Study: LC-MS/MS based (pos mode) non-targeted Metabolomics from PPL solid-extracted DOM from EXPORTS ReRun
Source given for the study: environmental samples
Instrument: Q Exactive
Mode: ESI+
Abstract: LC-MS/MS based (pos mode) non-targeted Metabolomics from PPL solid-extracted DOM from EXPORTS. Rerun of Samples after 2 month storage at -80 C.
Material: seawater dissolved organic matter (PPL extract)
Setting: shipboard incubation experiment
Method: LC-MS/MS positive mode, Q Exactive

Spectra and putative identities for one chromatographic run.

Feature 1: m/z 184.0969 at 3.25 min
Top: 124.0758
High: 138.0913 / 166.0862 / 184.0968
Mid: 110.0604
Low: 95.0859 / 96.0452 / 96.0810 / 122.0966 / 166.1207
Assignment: Ion C9H14NO3+, likely [M+H]+ of C9H13NO3; structure open.
Candidates for C9H13NO3 [M+H]+, with the chance of each: 0.07 CC1(C)OC(=O)C2C(=O)NCCC21; 0.04 O=C(O)CC12CCCN1C(=O)CC2 (in silico); 0.89 none of these
Peaks: 184.0968 C9H14NO3+ precursor; 166.0862 C9H12NO2+ (loss of H2O); 138.0913 C8H12NO+ (loss of CH2O2); 124.0758 C7H10NO+ (loss of C2H4O2); 110.0604 C6H8NO+ (loss of C3H6O2)

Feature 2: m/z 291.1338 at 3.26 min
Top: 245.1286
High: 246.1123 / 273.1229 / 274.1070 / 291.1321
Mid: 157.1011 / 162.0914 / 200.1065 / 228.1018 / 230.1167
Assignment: The ion is C15H19N2O4+.
Peaks: 291.1321 C15H19N2O4+ precursor; 246.1123 C14H16NO3+ (loss of CH3NO); 245.1286 C14H17N2O2+ (loss of CH2O2); 228.1018 C14H14NO2+ (loss of CH5NO2); 162.0914 C10H12NO+; 157.1011 C12H13+

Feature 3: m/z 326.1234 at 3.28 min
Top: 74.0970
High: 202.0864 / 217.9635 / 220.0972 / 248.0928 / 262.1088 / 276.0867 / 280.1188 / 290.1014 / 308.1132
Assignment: Ion C15H20NO7+, likely [M+H]+ of C15H19NO7; structure open.
Peaks: 308.1132 C15H18NO6+ (loss of H2O); 280.1188 C14H18NO5+ (loss of CH2O2); 276.0867 C14H14NO5+ (loss of CH6O2); 262.1088 C14H16NO4+ (loss of CH2O2 + H2O); 248.0928 C13H14NO4+ (loss of C2H6O3); 220.0972 C12H14NO3+; 202.0864 C12H12NO2+; 74.0970 C4H12N+

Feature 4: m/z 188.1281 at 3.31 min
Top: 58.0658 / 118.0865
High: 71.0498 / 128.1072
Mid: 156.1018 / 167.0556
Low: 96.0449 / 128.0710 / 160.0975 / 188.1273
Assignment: Ion C9H18NO3+, likely [M+H]+ of C9H17NO3; structure open. Likely class: Carboxylic acids and derivatives.
Peaks: 188.1273 C9H18NO3+ precursor; 156.1018 C8H14NO2+ (loss of CH4O); 128.1072 C7H14NO+ (loss of C2H4O2); 118.0865 C5H12NO2+ (loss of C4H6O); 71.0498 C4H7O+; 58.0658 C3H8N+

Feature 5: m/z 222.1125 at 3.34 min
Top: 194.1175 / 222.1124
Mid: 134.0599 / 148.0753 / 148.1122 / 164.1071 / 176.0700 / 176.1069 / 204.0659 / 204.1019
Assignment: The ion is C12H16NO3+.
Peaks: 222.1124 C12H16NO3+ precursor; 204.1019 C12H14NO2+ (loss of H2O); 194.1175 C11H16NO2+ (loss of CO); 176.1069 C11H14NO+ (loss of CH2O2); 164.1071 C10H14NO+ (loss of C2H2O2); 148.1122 C10H14N+ (loss of C2H2O3); 148.0753 C9H10NO+ (loss of C3H6O2); 134.0599 C8H8NO+ (loss of C4H8O2)

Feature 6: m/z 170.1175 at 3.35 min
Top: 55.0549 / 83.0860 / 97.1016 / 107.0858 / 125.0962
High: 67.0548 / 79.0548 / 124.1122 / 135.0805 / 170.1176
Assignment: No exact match. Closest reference: Azelaic acid, O=C(O)CCCCCCCC(=O)O ([M+H-H2O]+ 171.1016), shifted by -0.9840 (+HN -O). That gives C9H16NO2+. Treat the relationship as a lead only.
Peaks: 170.1176 C9H16NO2+ precursor; 135.0805 C9H11O+ (loss of H2O + NH3); 125.0962 C8H13O+ (loss of CH3NO); 124.1122 C8H14N+ (loss of CH2O2); 107.0858 C8H11+ (loss of CH5NO2); 97.1016 C7H13+ (loss of C2H3NO2); 83.0860 C6H11+ (loss of C3H5NO2); 79.0548 C6H7+ (loss of C3H9NO2); 67.0548 C5H7+; 55.0549 C4H7+

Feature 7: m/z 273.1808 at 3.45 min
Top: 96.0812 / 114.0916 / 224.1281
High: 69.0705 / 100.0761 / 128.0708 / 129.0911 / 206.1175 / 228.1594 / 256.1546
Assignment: Ion C13H25N2O4+, likely [M+H]+ of C13H24N2O4; structure open. Likely class: Fatty Acyls.
Candidates for C13H24N2O4 [M+H]+, with the chance of each: 0.19 COC(=O)CCCCCNC(=O)CCCCC(N)=O (in silico); 0.81 none of these
Peaks: 256.1546 C13H22NO4+ (loss of NH3); 228.1594 C12H22NO3+ (loss of CH3NO); 224.1281 C12H18NO3+ (loss of CH7NO); 206.1175 C12H16NO2+ (loss of CH9NO2); 129.0911 C7H13O2+; 128.0708 C6H10NO2+; 114.0916 C6H12NO+; 100.0761 C5H10NO+; 96.0812 C6H10N+; 69.0705 C5H9+

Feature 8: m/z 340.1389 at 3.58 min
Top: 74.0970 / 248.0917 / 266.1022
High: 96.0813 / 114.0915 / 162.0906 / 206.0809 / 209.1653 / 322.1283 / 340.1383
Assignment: Ion C16H22NO7+, likely [M+H]+ of C16H21NO7; structure open.
Peaks: 340.1383 C16H22NO7+ precursor; 266.1022 C13H16NO5+ (loss of C3H6O2); 248.0917 C13H14NO4+ (loss of C3H8O3); 206.0809 C11H12NO3+; 114.0915 C6H12NO+; 96.0813 C6H10N+; 74.0970 C4H12N+

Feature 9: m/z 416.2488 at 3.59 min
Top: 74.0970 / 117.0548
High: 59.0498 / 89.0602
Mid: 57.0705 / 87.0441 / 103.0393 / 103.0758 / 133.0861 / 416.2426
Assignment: The ion is C17H38NO10+. Likely class: Carboxylic acids and derivatives.
Peaks: 133.0861 C6H13O3+; 117.0548 C5H9O3+; 103.0758 C5H11O2+; 103.0393 C4H7O3+; 89.0602 C4H9O2+; 87.0441 C4H7O2+; 59.0498 C3H7O+; 57.0705 C4H9+

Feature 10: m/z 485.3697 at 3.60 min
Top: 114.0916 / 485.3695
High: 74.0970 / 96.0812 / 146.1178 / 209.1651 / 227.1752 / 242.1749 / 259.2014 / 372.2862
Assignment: Ion C25H49N4O5+, likely [M+H]+ of C25H48N4O5; structure open.
Peaks: 485.3695 C25H49N4O5+ precursor; 372.2862 C19H38N3O4+; 259.2014 C13H27N2O3+; 242.1749 C13H24NO3+; 227.1752 C12H23N2O2+; 209.1651 C12H21N2O+; 146.1178 C7H16NO2+; 114.0916 C6H12NO+; 96.0812 C6H10N+; 74.0970 C4H12N+

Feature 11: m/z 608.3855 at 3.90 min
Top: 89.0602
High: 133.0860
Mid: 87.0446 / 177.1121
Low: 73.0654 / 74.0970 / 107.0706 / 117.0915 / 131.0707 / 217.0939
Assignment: [M+NH4]+ of C26H54O14. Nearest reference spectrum HO-PEG13-OH, OCCOCCOCCOCCOCCOCCOCCOCCOCCOCCOCCOCCOCCO; the fit is partial, so an isomer is as likely.
Peaks: 177.1121 C8H17O4+; 133.0860 C6H13O3+; 117.0915 C6H13O2+; 89.0602 C4H9O2+; 87.0446 C4H7O2+; 73.0654 C4H9O+

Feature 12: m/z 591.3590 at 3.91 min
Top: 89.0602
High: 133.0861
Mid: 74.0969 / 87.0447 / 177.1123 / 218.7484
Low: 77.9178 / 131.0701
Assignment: Formula C26H54O14, ion [M+H]+. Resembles HO-PEG13-OH (OCCOCCOCCOCCOCCOCCOCCOCCOCCOCCOCCOCCOCCO) but not peak for peak; possibly an isomer.
Peaks: 177.1123 C8H17O4+; 133.0861 C6H13O3+; 131.0701 C6H11O3+; 89.0602 C4H9O2+; 87.0447 C4H7O2+

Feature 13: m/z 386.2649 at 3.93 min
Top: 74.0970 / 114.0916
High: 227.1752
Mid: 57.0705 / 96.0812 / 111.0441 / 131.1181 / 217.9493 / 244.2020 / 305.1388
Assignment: Ion C19H36N3O5+, likely [M+H]+ of C19H35N3O5; structure open.
Peaks: 244.2020 C12H26N3O2+; 227.1752 C12H23N2O2+; 131.1181 C6H15N2O+; 114.0916 C6H12NO+; 111.0441 C6H7O2+; 96.0812 C6H10N+; 74.0970 C4H12N+; 57.0705 C4H9+

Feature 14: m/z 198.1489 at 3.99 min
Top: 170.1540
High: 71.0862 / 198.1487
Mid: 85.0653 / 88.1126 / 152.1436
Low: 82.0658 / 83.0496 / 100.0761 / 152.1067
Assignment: The ion is C11H20NO2+.
Peaks: 198.1487 C11H20NO2+ precursor; 170.1540 C10H20NO+ (loss of CO); 152.1436 C10H18N+ (loss of CH2O2); 88.1126 C5H14N+; 85.0653 C5H9O+; 71.0862 C5H11+

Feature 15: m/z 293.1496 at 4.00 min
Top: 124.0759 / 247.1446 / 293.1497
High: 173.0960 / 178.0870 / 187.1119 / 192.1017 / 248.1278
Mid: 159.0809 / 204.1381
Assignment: Tentative composition C15H21N2O4+.
Candidates for C15H20N2O4 [M+H]+, with the chance of each: 0.37 Epiderstatin, CC1CC(C)C(O)=NC1=CC(=O)CC1CC(=O)N=C(O)C1; 0.63 none of these
Peaks: 293.1497 C15H21N2O4+ precursor; 248.1278 C14H18NO3+ (loss of CH3NO); 247.1446 C14H19N2O2+ (loss of CH2O2); 204.1381 C13H18NO+ (loss of C2H3NO3); 192.1017 C11H14NO2+; 187.1119 C13H15O+; 178.0870 C10H12NO2+; 173.0960 C12H13O+; 159.0809 C11H11O+; 124.0759 C7H10NO+

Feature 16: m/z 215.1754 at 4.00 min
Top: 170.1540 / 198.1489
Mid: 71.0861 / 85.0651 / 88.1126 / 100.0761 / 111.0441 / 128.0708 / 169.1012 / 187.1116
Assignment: Ion C11H23N2O2+, likely [M+H]+ of C11H22N2O2; structure open. Likely class: Fatty Acyls.
Candidates for C11H22N2O2 [M+H]+, with the chance of each: 0.38 N'-pentylhexanediamide, CCCCCNC(=O)CCCCC(N)=O; 0.07 CCC(C)CNC(=O)CCCCC(N)=O (in silico); 0.04 N'-(3-methylbutyl)hexanediamide, CC(C)CCNC(=O)CCCCC(N)=O; 0.51 none of these
Peaks: 198.1489 C11H20NO2+ (loss of NH3); 170.1540 C10H20NO+ (loss of CH3NO); 128.0708 C6H10NO2+ (loss of C5H13N); 111.0441 C6H7O2+; 100.0761 C5H10NO+; 88.1126 C5H14N+; 85.0651 C5H9O+; 71.0861 C5H11+

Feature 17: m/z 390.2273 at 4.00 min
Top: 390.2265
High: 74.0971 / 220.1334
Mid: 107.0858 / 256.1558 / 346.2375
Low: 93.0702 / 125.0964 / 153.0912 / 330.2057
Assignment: The ion is C22H32NO5+.
Peaks: 390.2265 C22H32NO5+ precursor; 256.1558 C13H22NO4+; 220.1334 C13H18NO2+; 153.0912 C9H13O2+; 125.0964 C8H13O+; 107.0858 C8H11+; 93.0702 C7H9+; 74.0971 C4H12N+

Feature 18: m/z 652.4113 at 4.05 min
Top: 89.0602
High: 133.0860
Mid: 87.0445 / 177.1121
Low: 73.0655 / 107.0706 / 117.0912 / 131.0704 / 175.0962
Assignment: [M+NH4]+ of C28H58O15. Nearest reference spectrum HO-PEG14-OH, OCCOCCOCCOCCOCCOCCOCCOCCOCCOCCOCCOCCOCCOCCO; the fit is partial, so an isomer is as likely.
Peaks: 177.1121 C8H17O4+; 175.0962 C8H15O4+; 133.0860 C6H13O3+; 131.0704 C6H11O3+; 117.0912 C6H13O2+; 89.0602 C4H9O2+; 87.0445 C4H7O2+; 73.0655 C4H9O+

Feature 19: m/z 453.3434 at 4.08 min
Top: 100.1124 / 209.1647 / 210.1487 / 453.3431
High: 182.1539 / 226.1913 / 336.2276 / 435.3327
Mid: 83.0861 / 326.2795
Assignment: The ion is C24H45N4O4+. Likely class: Lactams.
Peaks: 453.3431 C24H45N4O4+ precursor; 226.1913 C12H24N3O+; 210.1487 C12H20NO2+; 209.1647 C12H21N2O+; 182.1539 C11H20NO+; 100.1124 C6H14N+; 83.0861 C6H11+

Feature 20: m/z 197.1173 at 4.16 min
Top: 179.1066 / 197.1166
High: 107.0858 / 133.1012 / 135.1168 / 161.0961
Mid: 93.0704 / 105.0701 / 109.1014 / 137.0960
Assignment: [M+H]+ of Loliolide (C11H16O3); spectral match. CC1(C)CC(O)CC2(C)OC(=O)C=C12. (Benzofurans).
Peaks: 197.1166 C11H17O3+ precursor; 179.1066 C11H15O2+ (loss of H2O); 161.0961 C11H13O+ (loss of 2 H2O); 137.0960 C9H13O+ (loss of C2H4O2); 135.1168 C10H15+ (loss of CH2O3); 133.1012 C10H13+ (loss of CH2O2 + H2O); 109.1014 C8H13+ (loss of C3H4O3); 107.0858 C8H11+ (loss of C3H6O3); 105.0701 C8H9+ (loss of C3H8O3); 93.0704 C7H9+

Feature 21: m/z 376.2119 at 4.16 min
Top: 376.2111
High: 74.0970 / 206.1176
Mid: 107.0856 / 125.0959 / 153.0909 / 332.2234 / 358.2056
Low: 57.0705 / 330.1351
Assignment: The ion is C21H30NO5+.
Peaks: 376.2111 C21H30NO5+ precursor; 332.2234 C20H30NO3+ (loss of CO2); 206.1176 C12H16NO2+; 153.0909 C9H13O2+; 125.0959 C8H13O+; 107.0856 C8H11+; 74.0970 C4H12N+; 57.0705 C4H9+

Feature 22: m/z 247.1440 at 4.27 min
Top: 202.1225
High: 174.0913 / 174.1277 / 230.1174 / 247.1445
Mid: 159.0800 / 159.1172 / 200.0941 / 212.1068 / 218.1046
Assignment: The ion is C14H19N2O2+.
Peaks: 247.1445 C14H19N2O2+ precursor; 230.1174 C14H16NO2+ (loss of NH3); 212.1068 C14H14NO+ (loss of H2O + NH3); 202.1225 C13H16NO+ (loss of CH3NO); 174.1277 C12H16N+ (loss of C2H3NO2); 174.0913 C11H12NO+ (loss of C3H7NO); 159.1172 C12H15+ (loss of C2H4N2O2); 159.0800 C11H11O+ (loss of C3H8N2O)

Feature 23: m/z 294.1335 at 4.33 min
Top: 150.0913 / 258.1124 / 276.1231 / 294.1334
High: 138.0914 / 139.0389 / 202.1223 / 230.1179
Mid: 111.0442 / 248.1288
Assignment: Ion C15H20NO5+, likely [M+H]+ of C15H19NO5; structure open.
Peaks: 294.1334 C15H20NO5+ precursor; 276.1231 C15H18NO4+ (loss of H2O); 258.1124 C15H16NO3+ (loss of 2 H2O); 248.1288 C14H18NO3+ (loss of CH2O2); 230.1179 C14H16NO2+ (loss of CH2O2 + H2O); 202.1223 C13H16NO+ (loss of C2H4O4); 150.0913 C9H12NO+; 139.0389 C7H7O3+; 138.0914 C8H12NO+; 111.0442 C6H7O2+

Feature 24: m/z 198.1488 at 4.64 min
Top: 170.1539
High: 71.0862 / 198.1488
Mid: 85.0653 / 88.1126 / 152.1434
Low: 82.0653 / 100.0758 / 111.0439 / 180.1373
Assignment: The ion is C11H20NO2+.
Peaks: 198.1488 C11H20NO2+ precursor; 170.1539 C10H20NO+ (loss of CO); 152.1434 C10H18N+ (loss of CH2O2); 88.1126 C5H14N+; 85.0653 C5H9O+; 71.0862 C5H11+

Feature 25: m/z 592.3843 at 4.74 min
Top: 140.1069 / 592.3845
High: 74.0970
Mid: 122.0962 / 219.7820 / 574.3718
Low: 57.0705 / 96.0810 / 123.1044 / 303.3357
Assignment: The ion is C33H54NO8+.
Peaks: 592.3845 C33H54NO8+ precursor; 140.1069 C8H14NO+; 122.0962 C8H12N+; 74.0970 C4H12N+

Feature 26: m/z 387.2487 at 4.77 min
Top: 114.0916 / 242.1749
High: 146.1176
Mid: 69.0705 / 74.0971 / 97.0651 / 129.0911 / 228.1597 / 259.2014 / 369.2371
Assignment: Ion C19H35N2O6+, likely [M+H]+ of C19H34N2O6; structure open.
Candidates for C19H34N2O6 [M+H]+, with the chance of each: 0.16 COC(=O)CCCCCNC(=O)CCCCCNC(=O)CCCCC(=O)O (in silico); 0.84 none of these
Peaks: 259.2014 C13H27N2O3+; 242.1749 C13H24NO3+; 228.1597 C12H22NO3+; 146.1176 C7H16NO2+; 129.0911 C7H13O2+; 114.0916 C6H12NO+; 97.0651 C6H9O+; 74.0971 C4H12N+; 69.0705 C5H9+

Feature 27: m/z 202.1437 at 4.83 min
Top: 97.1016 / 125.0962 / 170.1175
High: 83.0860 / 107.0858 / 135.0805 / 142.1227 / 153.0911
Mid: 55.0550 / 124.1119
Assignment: Ion C10H20NO3+, likely [M+H]+ of C10H19NO3; structure open. Likely class: Fatty Acyls.
Candidates for C10H19NO3 [M+H]+, with the chance of each: 0.42 methyl 9-amino-9-oxononanoate, COC(=O)CCCCCCCC(N)=O; 0.03 10-amino-10-oxodecanoic acid, NC(=O)CCCCCCCCC(=O)O; 0.03 8-amino-3,6-dimethyl-8-oxooctanoic acid, CC(CCC(C)CC(=O)O)CC(N)=O; 0.52 none of these
Peaks: 170.1175 C9H16NO2+ (loss of CH4O); 153.0911 C9H13O2+ (loss of CH7NO); 142.1227 C8H16NO+ (loss of C2H4O2); 135.0805 C9H11O+ (loss of CH9NO2); 125.0962 C8H13O+ (loss of C2H7NO2); 124.1119 C8H14N+ (loss of C2H6O3); 107.0858 C8H11+ (loss of C2H9NO3); 97.1016 C7H13+; 83.0860 C6H11+; 55.0550 C4H7+

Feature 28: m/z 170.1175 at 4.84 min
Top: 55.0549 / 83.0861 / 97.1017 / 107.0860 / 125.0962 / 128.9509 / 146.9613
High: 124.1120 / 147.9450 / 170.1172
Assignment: The ion is C9H16NO2+. Possibly formed in the source.
Peaks: 170.1172 C9H16NO2+ precursor; 125.0962 C8H13O+ (loss of CH3NO); 124.1120 C8H14N+ (loss of CH2O2); 107.0860 C8H11+ (loss of CH5NO2); 97.1017 C7H13+ (loss of C2H3NO2); 83.0861 C6H11+ (loss of C3H5NO2); 55.0549 C4H7+

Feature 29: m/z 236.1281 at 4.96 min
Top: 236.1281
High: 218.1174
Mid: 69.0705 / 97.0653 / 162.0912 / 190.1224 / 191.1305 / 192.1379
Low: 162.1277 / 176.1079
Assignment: The ion is C13H18NO3+.
Peaks: 236.1281 C13H18NO3+ precursor; 218.1174 C13H16NO2+ (loss of H2O); 192.1379 C12H18NO+ (loss of CO2); 191.1305 C12H17NO+•; 190.1224 C12H16NO+ (loss of CH2O2); 176.1079 C11H14NO+ (loss of C2H4O2); 162.1277 C11H16N+ (loss of C2H2O3); 162.0912 C10H12NO+ (loss of C3H6O2); 97.0653 C6H9O+; 69.0705 C5H9+

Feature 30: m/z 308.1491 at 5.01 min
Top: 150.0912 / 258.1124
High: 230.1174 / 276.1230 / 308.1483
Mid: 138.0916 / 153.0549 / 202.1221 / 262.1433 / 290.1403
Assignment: Ion C16H22NO5+, likely [M+H]+ of C16H21NO5; structure open.
Peaks: 308.1483 C16H22NO5+ precursor; 290.1403 C16H20NO4+ (loss of H2O); 276.1230 C15H18NO4+ (loss of CH4O); 258.1124 C15H16NO3+ (loss of CH6O2); 230.1174 C14H16NO2+ (loss of C2H6O3); 153.0549 C8H9O3+; 150.0912 C9H12NO+; 138.0916 C8H12NO+

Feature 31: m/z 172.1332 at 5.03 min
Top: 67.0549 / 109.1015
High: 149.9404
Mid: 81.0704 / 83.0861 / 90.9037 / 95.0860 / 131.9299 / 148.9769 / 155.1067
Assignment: Ion C9H18NO2+, likely [M+NH4]+ of C9H14O2; structure open.
Peaks: 155.1067 C9H15O2+ (loss of NH3); 109.1015 C8H13+ (loss of CH5NO2); 95.0860 C7H11+ (loss of C2H7NO2); 83.0861 C6H11+ (loss of C3H7NO2); 81.0704 C6H9+ (loss of C3H9NO2); 67.0549 C5H7+

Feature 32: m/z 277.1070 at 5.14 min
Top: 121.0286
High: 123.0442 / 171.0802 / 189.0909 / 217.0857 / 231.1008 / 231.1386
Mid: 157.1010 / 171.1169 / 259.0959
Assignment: The ion is C15H17O5+.
Peaks: 217.0857 C13H13O3+ (loss of C2H4O2); 189.0909 C12H13O2+ (loss of C3H4O3); 171.1169 C13H15+; 171.0802 C12H11O+; 157.1010 C12H13+; 123.0442 C7H7O2+; 121.0286 C7H5O2+

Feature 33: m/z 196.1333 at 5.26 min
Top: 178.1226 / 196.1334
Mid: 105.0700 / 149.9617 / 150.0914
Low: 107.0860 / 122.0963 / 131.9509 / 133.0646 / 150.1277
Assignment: The ion is C11H18NO2+.
Peaks: 196.1334 C11H18NO2+ precursor; 178.1226 C11H16NO+ (loss of H2O); 150.0914 C9H12NO+ (loss of C2H6O); 105.0700 C8H9+ (loss of C3H9NO2)

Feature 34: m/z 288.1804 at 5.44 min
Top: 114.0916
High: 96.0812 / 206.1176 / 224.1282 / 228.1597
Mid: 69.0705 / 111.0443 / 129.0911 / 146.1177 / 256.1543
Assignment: Ion C14H26NO5+, likely [M+H]+ of C14H25NO5; structure open. Likely class: Fatty Acyls.
Candidates for C14H25NO5 [M+H]+, with the chance of each: 0.10 COC(=O)CCCCCNC(=O)CCCCCC(=O)O (in silico); 0.05 COC(=O)CCCCCNC(=O)CCCCC(=O)OC (in silico); 0.85 none of these
Peaks: 256.1543 C13H22NO4+ (loss of CH4O); 228.1597 C12H22NO3+ (loss of C2H4O2); 224.1282 C12H18NO3+ (loss of C2H8O2); 206.1176 C12H16NO2+ (loss of C2H10O3); 146.1177 C7H16NO2+; 129.0911 C7H13O2+; 114.0916 C6H12NO+; 111.0443 C6H7O2+; 96.0812 C6H10N+; 69.0705 C5H9+

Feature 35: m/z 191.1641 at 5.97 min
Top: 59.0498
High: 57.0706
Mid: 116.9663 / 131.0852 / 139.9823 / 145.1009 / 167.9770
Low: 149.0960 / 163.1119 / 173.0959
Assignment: Ion C10H23O3+, likely [M+H]+ of C10H22O3; structure open. Likely class: Organooxygen compounds.
Peaks: 59.0498 C3H7O+; 57.0706 C4H9+

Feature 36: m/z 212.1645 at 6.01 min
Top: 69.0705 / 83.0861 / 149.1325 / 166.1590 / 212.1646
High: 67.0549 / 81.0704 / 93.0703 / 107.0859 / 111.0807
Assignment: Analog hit: Dodecanedioic acid | O=C(O)CCCCCCCCCCC(=O)O | [M+H-H2O]+ | delta -0.9840 | +HN -O. Ion formula C12H22NO2+. Reads as O replaced by NH (such as acid to amide). The scaffold is a hypothesis.
Peaks: 212.1646 C12H22NO2+ precursor; 166.1590 C11H20N+ (loss of CH2O2); 149.1325 C11H17+ (loss of CH5NO2); 111.0807 C7H11O+; 107.0859 C8H11+; 93.0703 C7H9+; 83.0861 C6H11+; 81.0704 C6H9+; 69.0705 C5H9+; 67.0549 C5H7+

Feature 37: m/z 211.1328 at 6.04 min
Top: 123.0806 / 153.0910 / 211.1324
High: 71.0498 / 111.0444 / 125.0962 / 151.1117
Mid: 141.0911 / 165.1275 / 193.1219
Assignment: The ion is C12H19O3+.
Peaks: 211.1324 C12H19O3+ precursor; 193.1219 C12H17O2+ (loss of H2O); 165.1275 C11H17O+ (loss of CH2O2); 153.0910 C9H13O2+ (loss of C3H6O); 151.1117 C10H15O+ (loss of C2H4O2); 141.0911 C8H13O2+ (loss of C4H6O); 125.0962 C8H13O+ (loss of C4H6O2); 123.0806 C8H11O+ (loss of C4H8O2); 111.0444 C6H7O2+; 71.0498 C4H7O+

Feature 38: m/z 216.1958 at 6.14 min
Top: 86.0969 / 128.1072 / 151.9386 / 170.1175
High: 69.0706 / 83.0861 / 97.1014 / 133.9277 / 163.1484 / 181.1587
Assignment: The ion is C12H26NO2+.
Peaks: 181.1587 C12H21O+ (loss of H2O + NH3); 163.1484 C12H19+ (loss of 2 H2O + NH3); 97.1014 C7H13+; 83.0861 C6H11+; 69.0706 C5H9+
